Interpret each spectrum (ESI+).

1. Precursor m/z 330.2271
strong (>30%): 85.028 [C4H5O2+] 330.227 [C17H32NO5+ (precursor)]
medium (5-30%): 60.081 [C3H10N+] 81.070 [C6H9+] 123.117 [C9H15+] 151.112 [C10H15O+] 157.050 [C7H9O4+] 169.122 [C10H17O2+] 253.143 [C14H21O4+ loss of C3H11NO] 271.154 [C14H23O5+ loss of C3H9N]
weak (<5%): 67.054 109.101 [C8H13+] 133.101 [C10H13+] 141.127 [C9H17O+] 144.102
Annotation: acylcarnitine; CAR 10:1;O; C17H31NO5; [M+H]+. The places of the oxygens and of any double bond are not determined. tR 11.2 min.

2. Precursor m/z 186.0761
strong (>30%): 126.055 [C6H8NO2+ loss of C2H4O2] 138.055 [C7H8NO2+ loss of CH4O2] 144.066 [C6H10NO3+ loss of C2H2O] 186.076 [C8H12NO4+ (precursor)]
medium (5-30%): 96.044 [C5H6NO+ loss of C3H6O3] 98.060 [C5H8NO+ loss of C3H4O3] 168.065 [C8H10NO3+ loss of H2O]
weak (<5%): 84.044 97.028 109.028 [C6H5O2+ loss of C2H7NO2] 127.039
Annotation: Composition C8H12NO4+; not identified further. Confidence 1.00. tR 11.2 min.
Structure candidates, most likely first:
  N-acetylglucosamine, CC(=O)NC1C(O)OC(CO)C(O)C1O as [M+H-2H2O]+: 30%
  N-Acetyl-D-Mannosamine, CC(=O)NC(C=O)C(O)C(O)C(O)CO as [M+H-2H2O]+: 13%
  CC(=O)NC1C2OCC(O2)C(O)C1O as [M+H-H2O]+: 9%
  2-Acetamidoglucal, CC(=O)NC1=COC(CO)C(O)C1O as [M+H-H2O]+: 8%
  CC(=O)NC1=CC(O)C(CO)OC1O as [M+H-H2O]+: 6%
  something else: 34%

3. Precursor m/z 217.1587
strong (>30%): 217.158 [C15H21O+ (precursor)]
medium (5-30%): 83.049 [C5H7O+] 105.070 [C8H9+] 131.085 [C10H11+ loss of C5H10O] 133.065 [C9H9O+ loss of C6H12] 143.085 [C11H11+ loss of C4H10O] 145.101 [C11H13+ loss of C4H8O] 147.080 [C10H11O+ loss of C5H10] 147.117 [C11H15+ loss of C4H6O] 157.101 [C12H13+ loss of C3H8O] 159.117 [C12H15+ loss of C3H6O] 161.096 [C11H13O+ loss of C4H8] 171.116 [C13H15+ loss of C2H6O] 173.132 [C13H17+ loss of C2H4O] 175.111 [C12H15O+ loss of C3H6] 189.128 [C13H17O+ loss of C2H4] 199.112 199.148 [C15H19+ loss of H2O]
Annotation: Composition C15H21O+; not identified further. Confidence 1.00. tR 11.2 min.

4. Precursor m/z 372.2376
strong (>30%): 372.237 [C19H34NO6+ (precursor)]
medium (5-30%): 60.081 [C3H10N+] 85.028 [C4H5O2+] 123.117 [C9H15+] 147.117 [C11H15+] 165.127 [C11H17O+] 193.122 [C12H17O2+] 229.143 [C12H21O4+] 267.159 [C15H23O4+] 313.165 [C16H25O6+ loss of C3H9N] 354.249
weak (<5%): 69.034 [C4H5O+] 81.070 [C6H9+] 99.081 [C6H11O+] 144.102 [C7H14NO2+] 175.112 [C12H15O+] 211.132 295.154 [C16H23O5+ loss of C3H11NO]
Annotation: acylcarnitine; CAR 12:2;O2; C19H33NO6; [M+H]+. tR 11.2 min.

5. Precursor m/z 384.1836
strong (>30%): 312.126 [C15H22NO4S+ loss of C4H8O] 384.188 [C19H30NO5S+ (precursor)]
medium (5-30%): 81.070 [C6H9+] 88.039 [C3H6NO2+] 105.070 [C8H9+] 107.086 [C8H11+] 122.027 [C3H8NO2S+] 131.085 [C10H11+] 132.012 [C4H6NO2S+] 143.085 [C11H11+] 145.101 [C11H13+] 159.117 [C12H15+] 185.132 [C14H17+] 187.112 [C13H15O+] 199.148 [C15H19+] 205.123 [C13H17O2+] 245.153 [C16H21O2+] 366.174 [C19H28NO4S+ loss of H2O]
Annotation: Tentative composition C19H30NO5S+. Confidence 0.84. tR 11.2 min.
Structure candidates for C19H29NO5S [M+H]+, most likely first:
  CC12CCC3C(C(O)C=C4CC(OS(N)(=O)=O)CCC43C)C1CCC2=O: 15%
  CC12CCC3C(CC=C4CC(OS(=O)(=O)ON)CCC43C)C1CCC2=O: 5%
  something else: 80%

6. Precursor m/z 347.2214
strong (>30%): 311.201 [C21H27O2+ loss of 2 H2O] 329.211 [C21H29O3+ loss of H2O] 347.223 [C21H31O4+ (precursor)]
medium (5-30%): 81.070 [C6H9+] 85.028 [C4H5O2+] 95.085 [C7H11+] 107.086 [C8H11+] 119.085 [C9H11+] 121.101 [C9H13+] 133.101 [C10H13+] 145.101 [C11H13+] 147.117 [C11H15+] 159.117 [C12H15+] 242.147 255.211 [C19H27+ loss of C2H4O4] 293.189 [C21H25O+ loss of 3 H2O] 301.216 [C20H29O2+ loss of CH2O2] 329.175
Annotation: Composition C21H31O4+; not identified further. Confidence 1.00. tR 11.3 min.

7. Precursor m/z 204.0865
strong (>30%): 126.055 [C6H8NO2+ loss of C2H6O3] 138.055 [C7H8NO2+ loss of CH6O3]
medium (5-30%): 84.044 [C4H6NO+] 98.060 [C5H8NO+] 144.066 [C6H10NO3+ loss of C2H4O2] 168.065 [C8H10NO3+ loss of 2 H2O] 186.076 [C8H12NO4+ loss of H2O] 204.088 [C8H14NO5+ (precursor)]
weak (<5%): 96.044
Annotation: Composition C8H14NO5+; not identified further. Confidence 1.00. tR 11.3 min.

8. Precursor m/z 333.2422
strong (>30%): 133.101 [C10H13+] 271.108 297.123 297.220 [C21H29O+ loss of 2 H2O] 315.133 315.195 315.231 [C21H31O2+ loss of H2O] 333.241 [C21H33O3+ (precursor)]
medium (5-30%): 81.070 [C6H9+] 85.028 [C4H5O2+] 95.086 [C7H11+] 131.086 [C10H11+] 135.081 [C9H11O+] 135.117 [C10H15+] 159.117 [C12H15+] 163.112 [C11H15O+] 279.211 [C21H27+ loss of 3 H2O] 297.184
Annotation: Composition C21H33O3+; not identified further. Confidence 1.00. tR 11.3 min.
Structure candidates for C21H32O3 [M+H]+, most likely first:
  Alfaxalone, CC(=O)C1CCC2C3CCC4CC(O)CCC4(C)C3C(=O)CC12C: 22%
  CC1OC2C(=O)C3C(CCC4CC(O)CCC43C)C3CCC1C23C: 9%
  17alpha-hydroxypregnenolone, CC(=O)C1(O)CCC2C3CC=C4CC(O)CCC4(C)C3CCC21C: 8%
  something else: 61%

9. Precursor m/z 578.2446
strong (>30%): 126.022 [C2H8NO3S+] 337.252 [C24H33O+]
medium (5-30%): 159.117 [C12H15+] 208.064 [C7H14NO4S+] 209.132 [C16H17+] 319.242 [C24H31+] 355.262 462.267 480.277 [C26H42NO5S+ loss of H2O4S] 578.247 [C26H44NO9S2+ (precursor)]
weak (<5%): 199.148 213.163 [C16H21+] 227.143 [C16H19O+] 353.247 435.217 498.290
Annotation: Composition C26H44NO9S2+; not identified further. Confidence 1.00. tR 11.3 min.

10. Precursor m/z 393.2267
strong (>30%): 81.070 [C6H9+] 95.085 [C7H11+] 107.085 [C8H11+] 131.086 [C10H11+] 145.101 [C11H13+] 147.117 [C11H15+] 155.086 [C12H11+] 157.101 [C12H13+] 159.117 [C12H15+] 183.116 [C14H15+] 185.132 [C14H17+] 197.132 [C15H17+] 199.148 [C15H19+] 209.133 [C16H17+] 211.148 [C16H19+] 251.179 [C19H23+] 313.215 375.268
Annotation: Composition C22H33O6+; not identified further. Confidence 0.99. tR 11.3 min.

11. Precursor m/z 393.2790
strong (>30%): 393.279 [C27H37O2+ (precursor)]
medium (5-30%): 81.070 [C6H9+] 95.085 [C7H11+] 105.070 [C8H9+] 131.086 [C10H11+] 133.101 [C10H13+] 145.101 [C11H13+] 147.117 [C11H15+] 157.101 [C12H13+] 159.117 [C12H15+] 183.117 [C14H15+] 185.132 [C14H17+] 199.148 [C15H19+] 211.148 [C16H19+] 251.179 [C19H23+] 295.205 [C21H27O+ loss of C6H10O] 313.216 [C21H29O2+ loss of C6H8] 375.267 [C27H35O+ loss of H2O]
Annotation: Composition C27H37O2+; not identified further. Confidence 0.97. tR 11.3 min.

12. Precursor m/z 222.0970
strong (>30%): 126.055 [C6H8NO2+ loss of C2H8O4] 138.055 [C7H8NO2+ loss of CH8O4] 168.065 [C8H10NO3+ loss of 3 H2O]
medium (5-30%): 84.044 [C4H6NO+] 98.060 [C5H8NO+] 144.066 [C6H10NO3+ loss of C2H6O3] 186.076 [C8H12NO4+ loss of 2 H2O] 204.086 [C8H14NO5+ loss of H2O]
weak (<5%): 134.105 136.084 204.146
Annotation: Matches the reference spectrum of N-acetylglucosamine. Formula C8H15NO6, ion [M+H]+, structure CC(=O)NC1C(O)OC(CO)C(O)C1O. Could also be N-Acetyl-D-Mannosamine (CC(=O)NC(C=O)C(O)C(O)C(O)CO). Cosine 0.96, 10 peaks. tR 11.3 min.

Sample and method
Organism: Homo sapiens
Preparation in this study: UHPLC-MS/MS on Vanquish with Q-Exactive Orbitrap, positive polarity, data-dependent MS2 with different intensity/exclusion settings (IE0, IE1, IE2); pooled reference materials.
This injection: material: meconium; method: LC-MS/MS positive, data-dependent MS2 setting IE1
Dataset: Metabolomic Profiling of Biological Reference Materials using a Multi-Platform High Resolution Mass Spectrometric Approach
